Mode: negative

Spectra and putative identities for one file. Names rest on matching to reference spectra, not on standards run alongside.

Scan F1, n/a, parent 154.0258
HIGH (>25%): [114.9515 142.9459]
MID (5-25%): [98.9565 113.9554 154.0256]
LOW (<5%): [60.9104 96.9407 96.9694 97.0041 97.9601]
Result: No annotation.

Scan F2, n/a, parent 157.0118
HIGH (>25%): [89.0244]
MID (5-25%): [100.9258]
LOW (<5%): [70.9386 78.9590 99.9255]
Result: No annotation.

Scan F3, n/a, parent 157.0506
HIGH (>25%): [113.0608 [C6H9O2- (loss of CO2)]]
MID (5-25%): [59.0134 [C2H3O2- (loss of C5H6O2)] 69.9012 89.0245 [C3H5O3- (loss of C4H4O)]]
LOW (<5%): [116.9482]
Result: Likely formula C7H10O4 ([M-H]-, ion C7H9O4-). Estimated probability 0.99.

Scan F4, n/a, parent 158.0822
HIGH (>25%): [102.9885 115.0764 [C6H11O2- (loss of HNCO)] 130.9832 158.0819 [C7H12NO3- precursor]]
MID (5-25%): [114.0922 [C6H12NO- (loss of CO2)]]
LOW (<5%): [74.0508 99.9365 100.9491 140.0494 145.1850]
Result: Likely formula C7H13NO3 ([M-H]-, ion C7H12NO3-). Estimated probability 0.99.

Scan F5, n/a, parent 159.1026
HIGH (>25%): [59.0134 [C2H3O2-]]
MID (5-25%): [102.9887 115.0764 [C6H11O2- (loss of C2H4O)] 130.9836 159.1025 [C8H15O3- precursor]]
LOW (<5%): [86.9937]
Result: The ion is C8H15O3-. Estimated probability 0.98.

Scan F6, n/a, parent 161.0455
HIGH (>25%): [99.0451 [C5H7O2- (loss of CH2O3)] 101.0243 [C4H5O3- (loss of C2H4O2)]]
MID (5-25%): [57.0340 [C3H5O-] 59.0132 [C2H3O2-] 116.9288 143.0352 [C6H7O4- (loss of H2O)] 161.0453 [C6H9O5- precursor]]
LOW (<5%): [70.0929 125.8725 132.9176]
Result: The ion is C6H9O5-. Estimated probability 1.00.

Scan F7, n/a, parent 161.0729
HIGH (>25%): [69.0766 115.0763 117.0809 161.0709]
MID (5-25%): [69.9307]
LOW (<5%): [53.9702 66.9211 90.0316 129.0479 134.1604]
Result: No annotation.

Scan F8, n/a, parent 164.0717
HIGH (>25%): [72.0088 [C2H2NO2- (loss of C7H8)] 147.0452 [C9H7O2- (loss of NH3)] 164.0717 [C9H10NO2- precursor]]
MID (5-25%): [122.0357]
LOW (<5%): [91.0553 92.0504 96.9695 103.0550 150.0188]
Result: Best structure, with high confidence: Phenylalanine, NC(Cc1ccccc1)C(=O)O (C9H11NO2, [M-H]-). Estimated probability 0.96.
Ranked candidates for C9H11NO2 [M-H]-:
  96% Phenylalanine, NC(Cc1ccccc1)C(=O)O
  4% something else

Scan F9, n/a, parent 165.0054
HIGH (>25%): [96.9695 121.9996 [C4N3O2- (loss of HNCO)] 165.0053 [C5HN4O3- precursor]]
MID (5-25%): [78.9590 123.0073 [C4HN3O2-•]]
LOW (<5%): [54.0594 69.9287 86.9733]
Result: Likely formula C5H2N4O3 ([M-H]-, ion C5HN4O3-). Estimated probability 0.90.
Ranked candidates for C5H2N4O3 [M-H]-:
  48% 2,6-dihydroxy-7,9-dihydro-8H-purin-8-one, O=C1N=c2nc(O)nc(O)c2=N1
  3% 7aH-pyrazolo[4,3-d]pyrimidine-3,5,7-trione, O=C1N=C2C(=O)N=NC2C(=O)N1
  49% something else

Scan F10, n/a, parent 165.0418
HIGH (>25%): [165.0417 [C6H5N4O2- precursor]]
MID (5-25%): [122.0358 [C5H4N3O- (loss of HNCO)] 150.0184]
LOW (<5%): [94.0411 [C4H4N3- (loss of C2HNO2)] 96.9694 137.1297 148.0483]
Result: Likely formula C6H6N4O2 ([M-H]-, ion C6H5N4O2-). Class: Imidazopyrimidines. Estimated probability 0.99.
Ranked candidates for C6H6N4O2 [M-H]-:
  22% 7-methylxanthine, Cn1cnc2nc(O)nc(O)c21
  8% 3-Methylxanthine, Cn1c(=O)[nH]c(=O)c2[nH]cnc21
  6% 9-Methylxanthine, Cn1cnc2c(=O)[nH]c(=O)[nH]c21
  6% 3-methyl-7,9-dihydropurine-6,8-dione, Cn1cnc(=O)c2[nH]c(=O)[nH]c21
  58% something else

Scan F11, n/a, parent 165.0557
HIGH (>25%): [72.9928 [C2HO3- (loss of C7H8)] 119.0503 [C8H7O- (loss of CH2O2)] 121.0293 147.0450 [C9H7O2- (loss of H2O)]]
MID (5-25%): [96.9691 165.0554 [C9H9O3- precursor]]
LOW (<5%): [70.0282 70.0408 103.0548 [C8H7- (loss of CH2O3)] 136.9322]
Result: [M-H]-, C9H10O3, O=C(O)C(O)Cc1ccccc1, 3-phenyllactic acid [level 2] Ambiguous: Tropic acid (O=C(O)C(CO)c1ccccc1) fits too.

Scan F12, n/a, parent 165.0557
HIGH (>25%): [121.0658 [C8H9O- (loss of CO2)] 165.0556 [C9H9O3- precursor]]
MID (5-25%): [121.0297 [C7H5O2- (loss of C2H4O)]]
Result: The ion is C9H9O3-. Estimated probability 1.00.
